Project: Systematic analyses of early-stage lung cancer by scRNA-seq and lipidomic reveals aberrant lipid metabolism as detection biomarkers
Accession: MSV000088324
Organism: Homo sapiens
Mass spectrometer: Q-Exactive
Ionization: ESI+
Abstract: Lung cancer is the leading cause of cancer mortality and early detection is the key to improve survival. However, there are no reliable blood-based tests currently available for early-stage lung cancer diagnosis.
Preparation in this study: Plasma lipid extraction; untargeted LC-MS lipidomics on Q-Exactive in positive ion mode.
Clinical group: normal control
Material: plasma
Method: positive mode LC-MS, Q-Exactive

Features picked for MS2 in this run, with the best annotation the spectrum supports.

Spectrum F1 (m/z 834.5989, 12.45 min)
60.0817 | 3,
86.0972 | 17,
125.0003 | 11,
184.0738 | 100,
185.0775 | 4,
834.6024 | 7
[M+H]+ of PC 40:6, C48H84NO8P (rule-based lipid annotation). Only the total of carbons and double bonds is known.

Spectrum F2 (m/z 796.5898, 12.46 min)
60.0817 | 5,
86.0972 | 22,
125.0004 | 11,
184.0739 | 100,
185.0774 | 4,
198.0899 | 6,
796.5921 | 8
The ion is best explained as C45H83NO8P+.

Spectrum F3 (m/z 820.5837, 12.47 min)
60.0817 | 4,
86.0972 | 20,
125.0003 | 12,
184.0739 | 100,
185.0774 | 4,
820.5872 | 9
Main product ions: 125.0003 C2H6O4P+, 86.0972 C5H12N+. Ion formula C47H83NO8P+; adduct and structure open. Likely class: Glycerophospholipids. Estimated probability 0.99.

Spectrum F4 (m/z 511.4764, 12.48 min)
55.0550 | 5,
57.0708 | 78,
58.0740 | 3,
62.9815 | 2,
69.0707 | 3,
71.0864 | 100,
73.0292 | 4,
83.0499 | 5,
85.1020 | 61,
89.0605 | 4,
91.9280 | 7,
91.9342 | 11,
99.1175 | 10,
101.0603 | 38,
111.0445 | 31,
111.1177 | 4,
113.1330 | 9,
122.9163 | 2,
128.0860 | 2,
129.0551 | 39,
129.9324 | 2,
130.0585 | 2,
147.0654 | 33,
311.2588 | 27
Ion formula C32H63O4+; adduct and structure open. Likely class: Fatty Acyls. Estimated probability 0.99.

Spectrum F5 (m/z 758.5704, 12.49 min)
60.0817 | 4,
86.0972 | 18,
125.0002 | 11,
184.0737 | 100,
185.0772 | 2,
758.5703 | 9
Main product ions: 125.0002 C2H6O4P+, 86.0972 C5H12N+. Fragments are those of a phosphatidylcholine. Mass fits PC 34:2, C42H80NO8P, as [M+H]+. Sum composition; the individual chains are not resolved.

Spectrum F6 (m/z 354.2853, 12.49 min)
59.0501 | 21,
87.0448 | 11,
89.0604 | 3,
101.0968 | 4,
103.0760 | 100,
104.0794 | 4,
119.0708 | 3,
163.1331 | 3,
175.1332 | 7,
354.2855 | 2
Peaks explained: 103.0760 C5H11O2+, 87.0448 C4H7O2+, 59.0501 C3H7O+. Ion C17H40NO6+, likely [M+NH4]+ of C17H36O6; structure open. Likely class: Organooxygen compounds. Estimated probability 0.95.
Chance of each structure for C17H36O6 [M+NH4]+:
- 42% CCCCOCCOCCOCOCCOCCOCCCC
- 58% other

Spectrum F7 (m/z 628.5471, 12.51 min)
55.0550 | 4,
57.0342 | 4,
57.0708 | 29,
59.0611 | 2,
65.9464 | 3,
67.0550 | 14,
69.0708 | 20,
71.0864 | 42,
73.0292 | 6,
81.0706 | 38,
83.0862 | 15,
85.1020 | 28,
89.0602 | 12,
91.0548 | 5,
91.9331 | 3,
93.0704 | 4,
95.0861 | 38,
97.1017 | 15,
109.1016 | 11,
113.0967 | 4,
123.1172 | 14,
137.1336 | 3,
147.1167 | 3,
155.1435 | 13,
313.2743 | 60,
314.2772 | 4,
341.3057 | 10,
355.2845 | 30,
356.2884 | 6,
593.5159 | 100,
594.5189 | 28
Ion formula probably C37H74NO6+.

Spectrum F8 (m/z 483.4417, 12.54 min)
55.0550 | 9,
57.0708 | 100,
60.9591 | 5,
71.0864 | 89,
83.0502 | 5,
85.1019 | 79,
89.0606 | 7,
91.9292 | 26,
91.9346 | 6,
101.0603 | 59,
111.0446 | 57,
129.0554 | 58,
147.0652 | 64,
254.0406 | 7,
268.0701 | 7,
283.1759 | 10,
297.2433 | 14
Ion C30H59O4+, likely [M+H]+ of C30H58O4; structure open. Likely class: Fatty Acyls. Estimated probability 0.97.
Chance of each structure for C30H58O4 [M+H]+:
- 24% bis(10-methylundecyl) hexanedioate, CC(C)CCCCCCCCCOC(=O)CCCCC(=O)OCCCCCCCCCC(C)C
- 9% didodecyl hexanedioate, CCCCCCCCCCCCOC(=O)CCCCC(=O)OCCCCCCCCCCCC
- 5% bis(2-ethyldecyl) hexanedioate, CCCCCCCCC(CC)COC(=O)CCCCC(=O)OCC(CC)CCCCCCCC
- 4% bis(2-butyloctyl) hexanedioate, CCCCCCC(CCCC)COC(=O)CCCCC(=O)OCC(CCCC)CCCCCC
- 58% other
